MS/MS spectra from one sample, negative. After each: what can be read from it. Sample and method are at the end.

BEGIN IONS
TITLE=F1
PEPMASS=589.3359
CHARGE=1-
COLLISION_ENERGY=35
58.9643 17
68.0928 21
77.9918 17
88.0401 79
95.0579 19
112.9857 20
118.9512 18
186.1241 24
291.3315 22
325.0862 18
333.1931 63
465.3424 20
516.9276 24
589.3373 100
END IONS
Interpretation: No confident match or formula. Eluted at 489 s.

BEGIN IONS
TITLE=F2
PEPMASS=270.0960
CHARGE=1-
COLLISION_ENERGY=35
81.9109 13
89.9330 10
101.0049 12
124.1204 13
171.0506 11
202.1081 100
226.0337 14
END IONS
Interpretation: C10H17NNaO6-; most likely C9H17NO4 as [M-H+HCOONa]-. No structure assigned. Class: Carboxylic acids and derivatives. This ion alone may not settle the call. Confidence 0.93. Eluted at 477 s.
Peaks: m/z 226.0337 C7H9NNaO6- loss of C3H8; m/z 202.1081 C9H16NO4- loss of CHNaO2

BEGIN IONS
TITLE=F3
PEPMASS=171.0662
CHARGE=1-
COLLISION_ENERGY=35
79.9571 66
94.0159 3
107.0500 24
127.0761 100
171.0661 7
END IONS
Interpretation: C8H11O4-; most likely C8H12O4 as [M-H]-. No structure assigned. Confidence 0.99. Eluted at 497 s.
Peaks: m/z 171.0661 C8H11O4- (precursor); m/z 127.0761 C7H11O2- loss of CO2; m/z 107.0500 C7H7O- loss of CH2O2 + H2O
Ranked candidates for C8H12O4 [M-H]-: 0.23 1,4-Cyclohexanedicarboxylic acid, O=C(O)C1CCC(C(=O)O)CC1; 0.07 1,2-Cyclohexanedicarboxylic acid, O=C(O)C1CCCCC1C(=O)O; 0.06 1,3-Cyclohexanedicarboxylic acid, O=C(O)C1CCCC(C(=O)O)C1; 0.03 cyclohexane-1,1-dicarboxylic acid, O=C(O)C1(C(=O)O)CCCCC1; 0.61 something else

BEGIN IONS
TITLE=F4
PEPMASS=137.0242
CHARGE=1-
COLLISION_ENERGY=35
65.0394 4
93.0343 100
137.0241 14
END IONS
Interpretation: C7H5O3-; most likely C7H6O3 as [M-H]-. No structure assigned. Confidence 0.98. Eluted at 496 s.
Peaks: m/z 137.0241 C7H5O3- (precursor); m/z 93.0343 C6H5O- loss of CO2
Ranked candidates for C7H6O3 [M-H]-: 0.37 Salicylic acid, O=C(O)c1ccccc1O; 0.10 4-Hydroxybenzoic acid, O=C(O)c1ccc(O)cc1; 0.04 3-(furan-3-yl)prop-2-enoic acid, O=C(O)C=Cc1ccoc1; 0.49 something else

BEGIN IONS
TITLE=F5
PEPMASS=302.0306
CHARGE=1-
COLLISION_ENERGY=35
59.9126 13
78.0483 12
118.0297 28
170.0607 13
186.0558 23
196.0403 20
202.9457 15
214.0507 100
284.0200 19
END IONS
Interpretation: C14H8NO7-; most likely C14H9NO7 as [M-H]-. No structure assigned. Confidence 0.91. Eluted at 478 s.
Peaks: m/z 214.0507 C12H8NO3- loss of C2O4; m/z 186.0558 C11H8NO2-; m/z 170.0607 C11H8NO-; m/z 118.0297 C7H4NO-

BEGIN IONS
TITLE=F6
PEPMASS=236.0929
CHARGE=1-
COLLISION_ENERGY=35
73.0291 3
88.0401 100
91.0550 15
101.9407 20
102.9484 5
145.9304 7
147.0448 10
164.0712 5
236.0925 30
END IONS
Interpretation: [M-H]- of N-lactoyl-phenylalanine (C12H15NO4); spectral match. CC(O)C(=O)NC(Cc1ccccc1)C(=O)O. (Carboxylic acids and derivatives). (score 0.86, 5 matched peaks). Eluted at 483 s.
Peaks: m/z 236.0925 C12H14NO4- (precursor); m/z 164.0712 C9H10NO2- from *NC(Cc1ccccc1)C(=O)O; m/z 147.0448 C9H7O2- from *C(Cc1ccccc1)C(=O)O; m/z 91.0550 C7H7- from *Cc1ccccc1; m/z 88.0401 C3H6NO2-; m/z 73.0291 C3H5O2-

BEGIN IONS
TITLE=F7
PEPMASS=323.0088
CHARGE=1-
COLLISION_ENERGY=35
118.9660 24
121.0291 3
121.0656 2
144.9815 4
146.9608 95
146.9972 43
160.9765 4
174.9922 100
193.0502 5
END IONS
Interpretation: No annotation. Eluted at 499 s.

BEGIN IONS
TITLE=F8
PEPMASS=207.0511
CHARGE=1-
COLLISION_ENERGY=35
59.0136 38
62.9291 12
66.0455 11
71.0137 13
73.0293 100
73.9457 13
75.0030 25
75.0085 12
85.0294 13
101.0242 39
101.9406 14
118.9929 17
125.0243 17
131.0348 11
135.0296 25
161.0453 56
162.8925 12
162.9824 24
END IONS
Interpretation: Ion formula C7H11O7-; adduct and structure open. Class: Organooxygen compounds. Confidence 1.00. Eluted at 487 s.
Peaks: m/z 161.0453 C6H9O5- loss of CH2O2; m/z 135.0296 C4H7O5- loss of C3H4O2; m/z 131.0348 C5H7O4- loss of C2H4O3; m/z 125.0243 C6H5O3- loss of CH6O4; m/z 101.0242 C4H5O3-; m/z 85.0294 C4H5O2-; m/z 75.0085 C2H3O3-; m/z 73.0293 C3H5O2-; m/z 71.0137 C3H3O2-; m/z 59.0136 C2H3O2-

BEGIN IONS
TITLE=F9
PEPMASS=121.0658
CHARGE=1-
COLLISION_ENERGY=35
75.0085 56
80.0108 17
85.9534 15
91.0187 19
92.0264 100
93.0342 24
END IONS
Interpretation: Ion formula C8H9O-; adduct and structure open. Confidence 0.98. Eluted at 505 s.
Peaks: m/z 93.0342 C6H5O- loss of C2H4; m/z 92.0264 C6H4O-•

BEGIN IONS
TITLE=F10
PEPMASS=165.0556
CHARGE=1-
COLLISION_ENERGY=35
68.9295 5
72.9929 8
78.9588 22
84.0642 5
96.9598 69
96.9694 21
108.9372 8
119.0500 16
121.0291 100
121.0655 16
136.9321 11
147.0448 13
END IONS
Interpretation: Ion formula C9H9O3-; adduct and structure open. Confidence 1.00. Eluted at 482 s.
Peaks: m/z 147.0448 C9H7O2- loss of H2O; m/z 121.0655 C8H9O- loss of CO2; m/z 121.0291 C7H5O2- loss of C2H4O; m/z 119.0500 C8H7O- loss of CH2O2; m/z 72.9929 C2HO3- loss of C7H8

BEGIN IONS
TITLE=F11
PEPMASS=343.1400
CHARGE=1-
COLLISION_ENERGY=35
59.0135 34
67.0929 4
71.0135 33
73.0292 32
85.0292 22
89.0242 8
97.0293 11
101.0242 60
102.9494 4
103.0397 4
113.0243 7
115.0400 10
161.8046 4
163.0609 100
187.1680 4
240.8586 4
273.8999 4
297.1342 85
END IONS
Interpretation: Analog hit: 2-Phenylethyl D-rutinoside | CC1OC(OCC2OC(OCCc3ccccc3)C(O)C(O)C2O)C(O)C(O)C1O | [M+HCOO]- | delta -132.0423 | -C5H8O4. Likely C15H22O6, observed as [M+HCOO]-. The formula is firmer than the structure. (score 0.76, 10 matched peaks). Eluted at 495 s.
Peaks: m/z 297.1342 C15H21O6- loss of CH2O2; m/z 163.0609 C6H11O5-; m/z 115.0400 C5H7O3-; m/z 113.0243 C5H5O3-; m/z 103.0397 C4H7O3-; m/z 101.0242 C4H5O3-; m/z 89.0242 C3H5O3-; m/z 85.0292 C4H5O2-; m/z 73.0292 C3H5O2-; m/z 71.0135 C3H3O2-; m/z 59.0135 C2H3O2-

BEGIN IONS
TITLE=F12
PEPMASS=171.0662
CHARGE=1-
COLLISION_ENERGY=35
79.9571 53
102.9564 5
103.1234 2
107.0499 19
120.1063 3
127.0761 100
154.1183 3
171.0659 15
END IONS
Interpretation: C8H11O4-; most likely C8H12O4 as [M-H]-. No structure assigned. Confidence 0.99. Eluted at 477 s.
Peaks: m/z 171.0659 C8H11O4- (precursor); m/z 127.0761 C7H11O2- loss of CO2; m/z 107.0499 C7H7O- loss of CH2O2 + H2O
Ranked candidates for C8H12O4 [M-H]-: 0.23 1,4-Cyclohexanedicarboxylic acid, O=C(O)C1CCC(C(=O)O)CC1; 0.07 1,2-Cyclohexanedicarboxylic acid, O=C(O)C1CCCCC1C(=O)O; 0.06 1,3-Cyclohexanedicarboxylic acid, O=C(O)C1CCCC(C(=O)O)C1; 0.03 cyclohexane-1,1-dicarboxylic acid, O=C(O)C1(C(=O)O)CCCCC1; 0.61 something else

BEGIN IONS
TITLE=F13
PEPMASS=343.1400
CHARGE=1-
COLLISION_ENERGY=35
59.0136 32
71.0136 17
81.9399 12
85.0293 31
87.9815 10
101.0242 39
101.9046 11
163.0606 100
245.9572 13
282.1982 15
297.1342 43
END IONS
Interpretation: Ion formula C16H23O8-; adduct and structure open. Confidence 1.00. Eluted at 485 s.
Peaks: m/z 297.1342 C15H21O6- loss of CH2O2; m/z 163.0606 C6H11O5-; m/z 101.0242 C4H5O3-; m/z 85.0293 C4H5O2-; m/z 71.0136 C3H3O2-; m/z 59.0136 C2H3O2-

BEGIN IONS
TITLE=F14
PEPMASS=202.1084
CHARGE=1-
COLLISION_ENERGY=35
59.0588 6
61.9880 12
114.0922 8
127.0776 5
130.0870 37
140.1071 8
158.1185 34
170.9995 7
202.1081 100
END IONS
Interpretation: Ion formula C9H16NO4-; adduct and structure open. Class: Carboxylic acids and derivatives. Confidence 1.00. Eluted at 481 s.
Peaks: m/z 202.1081 C9H16NO4- (precursor); m/z 158.1185 C8H16NO2- loss of CO2; m/z 140.1071 C8H14NO- loss of CH2O3; m/z 130.0870 C6H12NO2- loss of C3H4O2; m/z 114.0922 C6H12NO- loss of C3H4O3

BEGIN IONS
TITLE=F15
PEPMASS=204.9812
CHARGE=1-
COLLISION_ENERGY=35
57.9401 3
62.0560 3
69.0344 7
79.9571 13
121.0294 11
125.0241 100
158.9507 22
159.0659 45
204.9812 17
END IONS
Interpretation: Ion formula C6H5O6S-; adduct and structure open. Class: Organic sulfuric acids and derivatives. Confidence 1.00. Eluted at 487 s.
Peaks: m/z 204.9812 C6H5O6S- (precursor); m/z 125.0241 C6H5O3- loss of SO3; m/z 69.0344 C4H5O-

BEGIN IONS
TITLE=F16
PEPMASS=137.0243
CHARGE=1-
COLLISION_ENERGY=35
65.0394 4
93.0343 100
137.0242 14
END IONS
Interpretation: C7H5O3-; most likely C7H6O3 as [M-H]-. No structure assigned. Confidence 0.91. Eluted at 501 s.
Peaks: m/z 137.0242 C7H5O3- (precursor); m/z 93.0343 C6H5O- loss of CO2
Ranked candidates for C7H6O3 [M-H]-: 0.39 Salicylic acid, O=C(O)c1ccccc1O; 0.13 4-Hydroxybenzoic acid, O=C(O)c1ccc(O)cc1; 0.04 5-oxocyclohexa-1,3-diene-1-carboxylic acid, O=C1C=CC=C(C(=O)O)C1; 0.44 something else

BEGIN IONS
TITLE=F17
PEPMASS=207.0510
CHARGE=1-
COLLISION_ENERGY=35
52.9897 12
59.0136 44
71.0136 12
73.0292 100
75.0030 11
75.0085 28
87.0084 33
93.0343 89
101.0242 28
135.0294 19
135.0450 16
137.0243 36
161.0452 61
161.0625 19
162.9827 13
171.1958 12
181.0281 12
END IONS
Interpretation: Ion formula C7H11O7-; adduct and structure open. Confidence 1.00. Eluted at 496 s.
Peaks: m/z 161.0452 C6H9O5- loss of CH2O2; m/z 135.0294 C4H7O5- loss of C3H4O2; m/z 101.0242 C4H5O3-; m/z 93.0343 C6H5O-; m/z 87.0084 C3H3O3-; m/z 75.0085 C2H3O3-; m/z 73.0292 C3H5O2-; m/z 71.0136 C3H3O2-; m/z 59.0136 C2H3O2-

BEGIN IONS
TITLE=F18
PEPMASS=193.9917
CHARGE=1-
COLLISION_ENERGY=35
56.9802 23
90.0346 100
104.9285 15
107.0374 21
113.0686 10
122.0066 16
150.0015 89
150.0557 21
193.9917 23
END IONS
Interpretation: C8H4NO3S-; most likely C8H5NO3S as [M-H]-. No structure assigned. Confidence 0.98. Eluted at 493 s.
Peaks: m/z 193.9917 C8H4NO3S- (precursor); m/z 150.0015 C7H4NOS- loss of CO2; m/z 122.0066 C6H4NS- loss of C2O3; m/z 90.0346 C6H4N-; m/z 56.9802 C2HS-

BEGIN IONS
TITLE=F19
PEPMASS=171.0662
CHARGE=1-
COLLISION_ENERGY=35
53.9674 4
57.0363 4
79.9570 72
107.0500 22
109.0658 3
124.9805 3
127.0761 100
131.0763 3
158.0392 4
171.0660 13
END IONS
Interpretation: C8H11O4-; most likely C8H12O4 as [M-H]-. No structure assigned. Confidence 0.98. Eluted at 488 s.
Peaks: m/z 171.0660 C8H11O4- (precursor); m/z 127.0761 C7H11O2- loss of CO2; m/z 107.0500 C7H7O- loss of CH2O2 + H2O
Ranked candidates for C8H12O4 [M-H]-: 0.23 1,4-Cyclohexanedicarboxylic acid, O=C(O)C1CCC(C(=O)O)CC1; 0.07 1,2-Cyclohexanedicarboxylic acid, O=C(O)C1CCCCC1C(=O)O; 0.06 1,3-Cyclohexanedicarboxylic acid, O=C(O)C1CCCC(C(=O)O)C1; 0.03 cyclohexane-1,1-dicarboxylic acid, O=C(O)C1(C(=O)O)CCCCC1; 0.61 something else

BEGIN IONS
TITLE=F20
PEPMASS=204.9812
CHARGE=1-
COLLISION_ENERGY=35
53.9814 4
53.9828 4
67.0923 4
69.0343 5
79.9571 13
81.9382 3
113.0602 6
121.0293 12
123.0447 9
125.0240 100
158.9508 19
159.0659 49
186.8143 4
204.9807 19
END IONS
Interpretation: Ion formula C6H5O6S-; adduct and structure open. Class: Organic sulfuric acids and derivatives. Confidence 1.00. Eluted at 482 s.
Peaks: m/z 204.9807 C6H5O6S- (precursor); m/z 125.0240 C6H5O3- loss of SO3; m/z 69.0343 C4H5O-

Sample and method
Source: Homo sapiens
Acquired on: Thermo Fusion Tribrid Orbitrap
This injection: clinical group: ulcerative colitis; treatment: before FMT-AID; material: colon biopsy; factor: Pre-FMT; sample source: Biopsy
Project: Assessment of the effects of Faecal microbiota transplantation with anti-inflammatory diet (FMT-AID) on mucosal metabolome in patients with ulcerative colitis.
